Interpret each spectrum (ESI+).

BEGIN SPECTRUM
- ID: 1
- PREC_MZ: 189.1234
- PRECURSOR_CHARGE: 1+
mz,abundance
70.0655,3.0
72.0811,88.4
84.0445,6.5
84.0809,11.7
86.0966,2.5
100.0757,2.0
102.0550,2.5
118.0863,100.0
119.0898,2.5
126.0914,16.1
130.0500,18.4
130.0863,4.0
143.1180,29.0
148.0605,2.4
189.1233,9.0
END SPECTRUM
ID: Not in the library, but it fragments like Gly-Val (CC(C)C(NC(=O)CN)C(=O)O) offset by +14.0157 = +CH2. (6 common, 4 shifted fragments) Likely C8H16N2O3, observed as [M+H]+. Likely change: one more CH2 (methylated form or homolog). Treat the relationship as a lead only. RT = 21 s.
Peak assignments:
  70.0655 C4H8N+
  72.0811 C4H10N+
  84.0445 C4H6NO+
  84.0809 C5H10N+
  86.0966 C5H12N+
  118.0863 C5H12NO2+ (loss of C3H5NO)
  130.0863 C6H12NO2+ (loss of C2H5NO)
  143.1180 C7H15N2O+ (loss of CH2O2)
  189.1233 C8H17N2O3+ (precursor)

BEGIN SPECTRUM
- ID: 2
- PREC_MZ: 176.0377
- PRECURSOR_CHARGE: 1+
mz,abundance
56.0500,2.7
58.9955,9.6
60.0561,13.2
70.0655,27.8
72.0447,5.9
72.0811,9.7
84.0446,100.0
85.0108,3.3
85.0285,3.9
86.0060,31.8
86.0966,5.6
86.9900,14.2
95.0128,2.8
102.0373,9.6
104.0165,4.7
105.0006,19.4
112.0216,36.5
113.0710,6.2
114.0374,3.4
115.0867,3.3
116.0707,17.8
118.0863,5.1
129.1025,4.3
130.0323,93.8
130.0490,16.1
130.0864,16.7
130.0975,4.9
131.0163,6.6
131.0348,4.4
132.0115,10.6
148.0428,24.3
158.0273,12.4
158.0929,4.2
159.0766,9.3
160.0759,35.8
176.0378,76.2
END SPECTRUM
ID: Composition C6H10NO3S+; not identified further. Class: Carboxylic acids and derivatives. (p = 0.93). RT = 22 s.
Peak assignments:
  58.9955 C2H3S+
  70.0655 C4H8N+
  72.0447 C3H6NO+
  72.0811 C4H10N+
  84.0446 C4H6NO+ (loss of C2H4O2S)
  86.0060 C3H4NS+ (loss of C3H6O3)
  86.9900 C3H3OS+ (loss of C3H7NO2)
  102.0373 C4H8NS+ (loss of C2H2O3)
  104.0165 C3H6NOS+ (loss of C3H4O2)
  105.0006 C3H5O2S+ (loss of C3H5NO)
  112.0216 C5H6NS+ (loss of CH2O2 + H2O)
  116.0707 C5H10NO2+ (loss of COS)
  130.0323 C5H8NOS+ (loss of CH2O2)
  131.0163 C5H7O2S+ (loss of CH3NO)
  132.0115 C4H6NO2S+ (loss of C2H4O)
  148.0428 C5H10NO2S+ (loss of CO)
  158.0273 C6H8NO2S+ (loss of H2O)
  176.0378 C6H10NO3S+ (precursor)

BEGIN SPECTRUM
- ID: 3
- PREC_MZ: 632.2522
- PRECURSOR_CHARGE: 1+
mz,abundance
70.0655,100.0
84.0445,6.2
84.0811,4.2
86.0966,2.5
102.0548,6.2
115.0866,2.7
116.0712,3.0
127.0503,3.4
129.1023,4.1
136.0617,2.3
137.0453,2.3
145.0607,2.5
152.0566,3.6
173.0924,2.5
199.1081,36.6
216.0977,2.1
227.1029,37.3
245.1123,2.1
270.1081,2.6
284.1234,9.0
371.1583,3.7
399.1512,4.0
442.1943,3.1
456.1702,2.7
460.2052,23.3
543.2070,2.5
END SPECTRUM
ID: Ion C24H38N7O13+, likely [M+H]+ of C24H37N7O13; structure open. Class: Polypeptides. (p = 0.97). RT = 27 s.
Peak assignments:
  70.0655 C4H8N+
  84.0445 C4H6NO+
  84.0811 C5H10N+
  102.0548 C4H8NO2+
  129.1023 C6H13N2O+
  199.1081 C9H15N2O3+
  227.1029 C10H15N2O4+
  460.2052 C18H30N5O9+
Structure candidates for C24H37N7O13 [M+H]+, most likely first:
  CC(NC(=O)C(CO)NC(=O)CNC(=O)C(CCC(=O)O)NC(=O)C1CCCN1C(=O)C(CC(=O)O)NC(=O)CN)C(=O)O (in silico) (18%)
  not listed (82%)

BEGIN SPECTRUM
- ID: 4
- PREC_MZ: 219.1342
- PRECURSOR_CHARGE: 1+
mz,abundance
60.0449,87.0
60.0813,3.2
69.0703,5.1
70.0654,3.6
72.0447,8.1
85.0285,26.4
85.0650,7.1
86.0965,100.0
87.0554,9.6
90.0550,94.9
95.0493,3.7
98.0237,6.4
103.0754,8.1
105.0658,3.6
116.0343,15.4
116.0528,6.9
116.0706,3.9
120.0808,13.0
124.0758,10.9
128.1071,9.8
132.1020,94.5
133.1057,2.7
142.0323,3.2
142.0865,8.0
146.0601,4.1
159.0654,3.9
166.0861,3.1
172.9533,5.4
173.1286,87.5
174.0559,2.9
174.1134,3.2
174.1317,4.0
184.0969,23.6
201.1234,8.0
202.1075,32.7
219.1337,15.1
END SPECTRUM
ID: [M+H]+ of C9H18N2O4. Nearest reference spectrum Serylleucine, CC(C)CC(NC(=O)C(N)CO)C(=O)O; the fit is partial, so an isomer is as likely. Compound class: Organic acids and derivatives / Carboxylic acids and derivatives. RT = 30 s.
Peak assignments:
  60.0449 C2H6NO+
  70.0654 C4H8N+
  86.0965 C5H12N+
  87.0554 C3H7N2O+
  90.0550 C3H8NO2+
  105.0658 C3H9N2O2+
  128.1071 C7H14NO+ (loss of C2H5NO3)
  132.1020 C6H14NO2+ (loss of C3H5NO2)
  173.1286 C8H17N2O2+ (loss of CH2O2)
  184.0969 C9H14NO3+ (loss of H2O + NH3)
  201.1234 C9H17N2O3+ (loss of H2O)
  202.1075 C9H16NO4+ (loss of NH3)
  219.1337 C9H19N2O4+ (precursor)

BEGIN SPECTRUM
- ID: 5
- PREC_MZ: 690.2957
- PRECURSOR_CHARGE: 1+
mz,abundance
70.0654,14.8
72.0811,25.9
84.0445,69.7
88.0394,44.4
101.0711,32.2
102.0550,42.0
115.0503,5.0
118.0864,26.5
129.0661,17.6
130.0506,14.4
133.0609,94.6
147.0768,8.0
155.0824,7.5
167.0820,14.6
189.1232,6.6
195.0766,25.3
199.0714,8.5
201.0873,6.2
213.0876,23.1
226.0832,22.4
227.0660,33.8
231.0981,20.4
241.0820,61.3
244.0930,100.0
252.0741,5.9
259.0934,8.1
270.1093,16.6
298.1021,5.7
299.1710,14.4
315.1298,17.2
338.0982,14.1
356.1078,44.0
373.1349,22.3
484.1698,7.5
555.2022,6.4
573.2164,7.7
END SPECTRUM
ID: Ion C27H44N7O14+, likely [M+H]+ of C27H43N7O14; structure open. (p = 0.92). RT = 33 s.
Peak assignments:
  70.0654 C4H8N+
  72.0811 C4H10N+
  84.0445 C4H6NO+
  88.0394 C3H6NO2+
  101.0711 C4H9N2O+
  102.0550 C4H8NO2+
  115.0503 C4H7N2O2+
  118.0864 C5H12NO2+
  129.0661 C5H9N2O2+
  130.0506 C5H8NO3+
  133.0609 C4H9N2O3+
  147.0768 C5H11N2O3+
  155.0824 C7H11N2O2+
  167.0820 C8H11N2O2+
  189.1232 C8H17N2O3+
  195.0766 C9H11N2O3+
  199.0714 C8H11N2O4+
  201.0873 C8H13N2O4+
  227.0660 C9H11N2O5+
  231.0981 C9H15N2O5+
  241.0820 C10H13N2O5+
  244.0930 C9H14N3O5+
  338.0982 C14H16N3O7+
Structure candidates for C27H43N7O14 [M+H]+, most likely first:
  CC(NC(=O)C(CCC(N)=O)NC(=O)C(CC(=O)O)NC(=O)C(CCC(=O)O)NC(=O)C(N)CCC(=O)O)C(=O)NC(C(=O)O)C(C)C (in silico) (19%)
  not listed (81%)

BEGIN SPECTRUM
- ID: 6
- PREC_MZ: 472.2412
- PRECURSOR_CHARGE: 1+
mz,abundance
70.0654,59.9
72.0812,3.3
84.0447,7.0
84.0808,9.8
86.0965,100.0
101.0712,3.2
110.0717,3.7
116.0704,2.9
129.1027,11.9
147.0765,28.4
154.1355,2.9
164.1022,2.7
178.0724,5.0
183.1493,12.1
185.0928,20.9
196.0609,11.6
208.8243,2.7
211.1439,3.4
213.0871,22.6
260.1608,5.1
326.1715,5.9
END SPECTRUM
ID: Ion C20H34N5O8+, likely [M+H]+ of C20H33N5O8; structure open. (p = 0.99). RT = 39 s.
Peak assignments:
  70.0654 C4H8N+
  84.0447 C4H6NO+
  84.0808 C5H10N+
  86.0965 C5H12N+
  129.1027 C6H13N2O+
  147.0765 C5H11N2O3+
  178.0724 C7H8N5O+
  183.1493 C10H19N2O+
  185.0928 C8H13N2O3+
  196.0609 C9H10NO4+
  213.0871 C9H13N2O4+
  260.1608 C11H22N3O4+
  326.1715 C15H24N3O5+
Structure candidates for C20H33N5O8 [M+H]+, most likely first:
  CCC(C)C(NC(=O)C1CCCN1C(=O)C(N)CC(=O)O)C(=O)NC(CCC(N)=O)C(=O)O (in silico) (11%)
  not listed (89%)

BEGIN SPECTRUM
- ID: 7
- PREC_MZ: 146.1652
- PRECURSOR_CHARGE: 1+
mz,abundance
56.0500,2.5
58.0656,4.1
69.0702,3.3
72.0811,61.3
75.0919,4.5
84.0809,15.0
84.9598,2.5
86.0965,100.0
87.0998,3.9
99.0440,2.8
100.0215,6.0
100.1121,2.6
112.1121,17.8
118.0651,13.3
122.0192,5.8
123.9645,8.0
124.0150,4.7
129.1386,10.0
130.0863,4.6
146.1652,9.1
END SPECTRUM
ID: Ion C7H20N3+, likely [M+H]+ of C7H19N3; structure open. Class: Organonitrogen compounds. (p = 0.98). RT = 58 s.
Peak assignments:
  58.0656 C3H8N+ (loss of C4H12N2)
  72.0811 C4H10N+ (loss of C3H10N2)
  75.0919 C3H11N2+ (loss of C4H9N)
  86.0965 C5H12N+ (loss of C2H8N2)
  129.1386 C7H17N2+ (loss of NH3)
  146.1652 C7H20N3+ (precursor)

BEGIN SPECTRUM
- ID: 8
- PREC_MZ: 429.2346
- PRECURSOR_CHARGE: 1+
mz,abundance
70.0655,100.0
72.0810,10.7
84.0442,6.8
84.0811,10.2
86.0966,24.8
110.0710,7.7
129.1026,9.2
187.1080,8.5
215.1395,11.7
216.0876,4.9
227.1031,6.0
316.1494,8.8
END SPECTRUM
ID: Ion C19H33N4O7+, likely [M+H]+ of C19H32N4O7; structure open. (p = 0.97). RT = 82 s.
Peak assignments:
  70.0655 C4H8N+
  72.0810 C4H10N+
  84.0442 C4H6NO+
  84.0811 C5H10N+
  86.0966 C5H12N+
  110.0710 C5H8N3+
  129.1026 C6H13N2O+
  187.1080 C8H15N2O3+
  215.1395 C10H19N2O3+
  216.0876 C9H14NO5+
  227.1031 C10H15N2O4+

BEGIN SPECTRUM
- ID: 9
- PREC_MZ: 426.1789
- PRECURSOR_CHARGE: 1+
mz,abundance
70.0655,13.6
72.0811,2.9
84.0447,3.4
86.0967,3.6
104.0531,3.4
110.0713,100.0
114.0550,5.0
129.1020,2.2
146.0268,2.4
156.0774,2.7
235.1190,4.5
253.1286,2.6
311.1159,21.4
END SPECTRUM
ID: Ion C18H28N5O5S+, likely [M+H]+ of C18H27N5O5S; structure open. Class: Carboxylic acids and derivatives. (p = 0.97). RT = 87 s.
Peak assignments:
  70.0655 C4H8N+
  110.0713 C5H8N3+
  114.0550 C5H8NO2+
  235.1190 C11H15N4O2+
Structure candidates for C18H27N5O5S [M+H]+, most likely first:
  CSCCC(NC(C)=O)C(=O)NC(Cc1cnc[nH]1)C(=O)N1CCCC1C(=O)O (in silico) (22%)
  not listed (78%)

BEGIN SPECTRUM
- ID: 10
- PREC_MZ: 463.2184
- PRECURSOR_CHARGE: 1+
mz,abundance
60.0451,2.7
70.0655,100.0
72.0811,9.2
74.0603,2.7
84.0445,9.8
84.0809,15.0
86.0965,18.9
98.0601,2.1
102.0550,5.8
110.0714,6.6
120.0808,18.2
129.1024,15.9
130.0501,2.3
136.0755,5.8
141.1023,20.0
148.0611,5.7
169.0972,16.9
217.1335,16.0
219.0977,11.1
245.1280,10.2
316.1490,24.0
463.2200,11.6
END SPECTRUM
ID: Ion C22H31N4O7+, likely [M+H]+ of C22H30N4O7; structure open. Class: Polypeptides. (p = 0.99). RT = 125 s.
Peak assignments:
  70.0655 C4H8N+
  72.0811 C4H10N+
  84.0445 C4H6NO+
  84.0809 C5H10N+
  86.0965 C5H12N+
  102.0550 C4H8NO2+
  110.0714 C5H8N3+
  120.0808 C8H10N+
  129.1024 C6H13N2O+
  136.0755 C8H10NO+
  141.1023 C7H13N2O+
  148.0611 C5H10NO4+
  169.0972 C8H13N2O2+
  217.1335 C13H17N2O+
  219.0977 C8H15N2O5+
  245.1280 C14H17N2O2+
  463.2200 C22H31N4O7+ (precursor)
Structure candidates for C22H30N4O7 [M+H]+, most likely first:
  CC(NC(=O)C1CCCN1C(=O)C(N)Cc1ccccc1)C(=O)NC(CCC(=O)O)C(=O)O (in silico) (22%)
  not listed (78%)

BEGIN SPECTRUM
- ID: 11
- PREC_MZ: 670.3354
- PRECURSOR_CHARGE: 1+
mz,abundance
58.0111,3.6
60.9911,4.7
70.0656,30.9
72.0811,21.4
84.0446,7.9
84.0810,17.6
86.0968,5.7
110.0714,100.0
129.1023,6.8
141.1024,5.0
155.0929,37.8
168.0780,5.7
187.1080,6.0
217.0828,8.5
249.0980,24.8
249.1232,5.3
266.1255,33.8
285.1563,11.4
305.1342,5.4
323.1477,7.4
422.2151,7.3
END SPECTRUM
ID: Ion C28H48N9O8S+, likely [M+H]+ of C28H47N9O8S; structure open. Class: Carboxylic acids and derivatives. (p = 0.90). RT = 127 s.
Peak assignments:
  70.0656 C4H8N+
  72.0811 C4H10N+
  84.0446 C4H6NO+
  84.0810 C5H10N+
  86.0968 C5H12N+
  110.0714 C5H8N3+
  129.1023 C6H13N2O+
  141.1024 C7H13N2O+
  155.0929 C6H11N4O+
  187.1080 C8H15N2O3+
  249.1232 C13H17N2O3+
  266.1255 C11H16N5O3+
Structure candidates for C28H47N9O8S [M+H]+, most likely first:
  CSCCC(NC(=O)C(NC(=O)CNC(=O)C(CCC(N)=O)NC(=O)C(N)Cc1cnc[nH]1)C(C)C)C(=O)NC(C(=O)O)C(C)C (in silico) (18%)
  not listed (82%)

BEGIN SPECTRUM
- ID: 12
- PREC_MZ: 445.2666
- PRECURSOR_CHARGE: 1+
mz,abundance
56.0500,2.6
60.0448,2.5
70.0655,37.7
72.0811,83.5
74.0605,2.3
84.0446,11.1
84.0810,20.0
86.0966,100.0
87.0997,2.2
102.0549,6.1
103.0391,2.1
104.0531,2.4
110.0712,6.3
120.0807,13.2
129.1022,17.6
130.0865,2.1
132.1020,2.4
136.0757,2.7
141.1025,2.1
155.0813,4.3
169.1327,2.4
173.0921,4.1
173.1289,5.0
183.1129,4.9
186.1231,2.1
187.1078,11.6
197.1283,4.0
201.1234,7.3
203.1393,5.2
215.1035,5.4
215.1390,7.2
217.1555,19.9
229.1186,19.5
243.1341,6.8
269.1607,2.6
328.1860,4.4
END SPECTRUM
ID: Ion C20H37N4O7+, likely [M+H]+ of C20H36N4O7; structure open. (p = 0.91). RT = 158 s.
Peak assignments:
  70.0655 C4H8N+
  72.0811 C4H10N+
  84.0446 C4H6NO+
  84.0810 C5H10N+
  86.0966 C5H12N+
  102.0549 C4H8NO2+
  110.0712 C5H8N3+
  120.0807 C8H10N+
  129.1022 C6H13N2O+
  155.0813 C7H11N2O2+
  173.0921 C7H13N2O3+
  173.1289 C8H17N2O2+
  183.1129 C9H15N2O2+
  187.1078 C8H15N2O3+
  201.1234 C9H17N2O3+
  203.1393 C9H19N2O3+
  215.1035 C9H15N2O4+
  215.1390 C10H19N2O3+
  217.1555 C10H21N2O3+
  229.1186 C10H17N2O4+
  243.1341 C11H19N2O4+
  328.1860 C15H26N3O5+
Structure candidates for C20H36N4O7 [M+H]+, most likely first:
  CCC(C)C(NC(=O)C(C)NC(=O)C(CCC(=O)O)NC(=O)C(N)CC(C)C)C(=O)O (in silico) (10%)
  not listed (90%)

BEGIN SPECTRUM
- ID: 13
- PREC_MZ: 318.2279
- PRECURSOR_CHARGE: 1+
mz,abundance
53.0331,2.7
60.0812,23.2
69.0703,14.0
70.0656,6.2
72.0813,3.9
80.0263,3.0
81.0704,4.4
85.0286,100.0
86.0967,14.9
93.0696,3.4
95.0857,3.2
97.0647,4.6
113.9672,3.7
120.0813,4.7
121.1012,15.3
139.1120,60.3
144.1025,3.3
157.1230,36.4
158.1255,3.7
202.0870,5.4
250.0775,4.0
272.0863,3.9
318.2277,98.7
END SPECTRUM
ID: [M+H]+ of CAR 9:0;O, C16H31NO5 (rule-based lipid annotation). Only the carbons, unsaturation and extra oxygens of the chain are known. RT = 191 s.
Peak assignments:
  60.0812 C3H10N+
  69.0703 C5H9+
  70.0656 C4H8N+
  81.0704 C6H9+
  85.0286 C4H5O2+
  86.0967 C5H12N+
  97.0647 C6H9O+
  120.0813 C8H10N+
  121.1012 C9H13+
  139.1120 C9H15O+
  157.1230 C9H17O2+
  318.2277 C16H32NO5+ (precursor)

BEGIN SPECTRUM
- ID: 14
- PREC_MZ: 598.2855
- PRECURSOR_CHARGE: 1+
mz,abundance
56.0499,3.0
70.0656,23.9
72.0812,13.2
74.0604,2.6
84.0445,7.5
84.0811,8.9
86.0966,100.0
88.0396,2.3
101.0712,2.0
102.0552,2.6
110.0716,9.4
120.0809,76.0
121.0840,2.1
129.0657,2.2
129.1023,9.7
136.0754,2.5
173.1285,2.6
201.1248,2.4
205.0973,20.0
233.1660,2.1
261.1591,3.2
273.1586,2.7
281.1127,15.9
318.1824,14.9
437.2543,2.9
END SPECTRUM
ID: Composition C30H40N5O8+; not identified further. Class: Polypeptides. (p = 1.00). RT = 216 s.
Peak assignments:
  70.0656 C4H8N+
  72.0812 C4H10N+
  84.0445 C4H6NO+
  84.0811 C5H10N+
  86.0966 C5H12N+
  110.0716 C5H8N3+
  120.0809 C8H10N+
  129.1023 C6H13N2O+
  205.0973 C11H13N2O2+
  281.1127 C13H17N2O5+
  318.1824 C17H24N3O3+

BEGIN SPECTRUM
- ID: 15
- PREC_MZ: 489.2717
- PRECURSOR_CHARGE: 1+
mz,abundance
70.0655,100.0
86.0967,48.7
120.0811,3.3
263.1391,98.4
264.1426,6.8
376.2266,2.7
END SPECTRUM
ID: Composition C25H37N4O6+; not identified further. (p = 0.95). RT = 229 s.
Peak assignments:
  70.0655 C4H8N+
  86.0967 C5H12N+
  263.1391 C14H19N2O3+

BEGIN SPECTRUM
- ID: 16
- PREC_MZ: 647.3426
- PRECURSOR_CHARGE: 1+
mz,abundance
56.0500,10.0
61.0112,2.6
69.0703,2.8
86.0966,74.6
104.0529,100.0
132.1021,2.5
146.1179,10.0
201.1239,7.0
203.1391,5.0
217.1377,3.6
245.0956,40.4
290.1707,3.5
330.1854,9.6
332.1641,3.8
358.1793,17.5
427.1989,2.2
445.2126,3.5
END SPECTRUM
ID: Ion C28H51N6O9S+, likely [M+H]+ of C28H50N6O9S; structure open. (p = 0.98). RT = 243 s.
Peak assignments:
  56.0500 C3H6N+
  86.0966 C5H12N+
  104.0529 C4H10NS+
  146.1179 C7H16NO2+
  201.1239 C9H17N2O3+
  203.1391 C9H19N2O3+
  358.1793 C16H28N3O4S+

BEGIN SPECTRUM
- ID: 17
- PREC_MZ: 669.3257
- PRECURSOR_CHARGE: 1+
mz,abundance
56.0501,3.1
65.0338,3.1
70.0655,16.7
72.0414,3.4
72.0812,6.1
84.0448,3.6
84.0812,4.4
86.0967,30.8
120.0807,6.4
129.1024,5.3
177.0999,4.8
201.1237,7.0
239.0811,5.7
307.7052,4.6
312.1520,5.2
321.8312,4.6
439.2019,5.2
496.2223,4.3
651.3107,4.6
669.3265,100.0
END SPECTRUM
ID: Ion C28H50N6NaO9S+, likely [M+Na]+ of C28H50N6O9S; structure open. Another ion of the same compound would help confirm this. (p = 0.92). RT = 243 s.
Peak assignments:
  56.0501 C3H6N+
  70.0655 C4H8N+
  72.0812 C4H10N+
  84.0448 C4H6NO+
  84.0812 C5H10N+
  86.0967 C5H12N+
  120.0807 C8H10N+
  129.1024 C6H13N2O+
  177.0999 C8H14N2NaO+
  201.1237 C9H17N2O3+
  439.2019 C20H31N4O5S+
  669.3265 C28H50N6NaO9S+ (precursor)

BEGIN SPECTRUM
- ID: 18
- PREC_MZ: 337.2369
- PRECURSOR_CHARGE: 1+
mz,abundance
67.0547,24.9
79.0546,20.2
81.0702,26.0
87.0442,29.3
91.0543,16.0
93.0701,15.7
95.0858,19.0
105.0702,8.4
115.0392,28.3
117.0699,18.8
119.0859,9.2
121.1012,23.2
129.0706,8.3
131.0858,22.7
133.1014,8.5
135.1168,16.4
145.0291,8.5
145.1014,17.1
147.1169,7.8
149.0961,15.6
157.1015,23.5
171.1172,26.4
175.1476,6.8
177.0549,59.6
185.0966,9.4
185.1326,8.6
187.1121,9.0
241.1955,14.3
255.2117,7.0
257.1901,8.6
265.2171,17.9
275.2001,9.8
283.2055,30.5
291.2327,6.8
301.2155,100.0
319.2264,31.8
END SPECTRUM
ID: C20H32O4, [M+H]+: PGB1 or an isomer (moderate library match). OC(=O)CCCCCCC1=C(C=CC(O)CCCCC)CCC1=O. Belongs to Lipids and lipid-like molecules > Fatty Acyls. RT = 265 s.
Peak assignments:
  67.0547 C5H7+
  79.0546 C6H7+
  81.0702 C6H9+
  87.0442 C4H7O2+
  91.0543 C7H7+
  93.0701 C7H9+
  95.0858 C7H11+
  105.0702 C8H9+
  115.0392 C5H7O3+
  117.0699 C9H9+
  119.0859 C9H11+
  121.1012 C9H13+
  129.0706 C10H9+
  131.0858 C10H11+
  133.1014 C10H13+
  145.1014 C11H13+
  147.1169 C11H15+
  157.1015 C12H13+
  171.1172 C13H15+
  185.0966 C13H13O+
  185.1326 C14H17+
  257.1901 C18H25O+ (loss of C2H8O3)
  265.2171 C17H29O2+ (loss of C3H4O2)
  275.2001 C18H27O2+ (loss of C2H6O2)
  283.2055 C20H27O+ (loss of 3 H2O)
  301.2155 C20H29O2+ (loss of 2 H2O)
  319.2264 C20H31O3+ (loss of H2O)
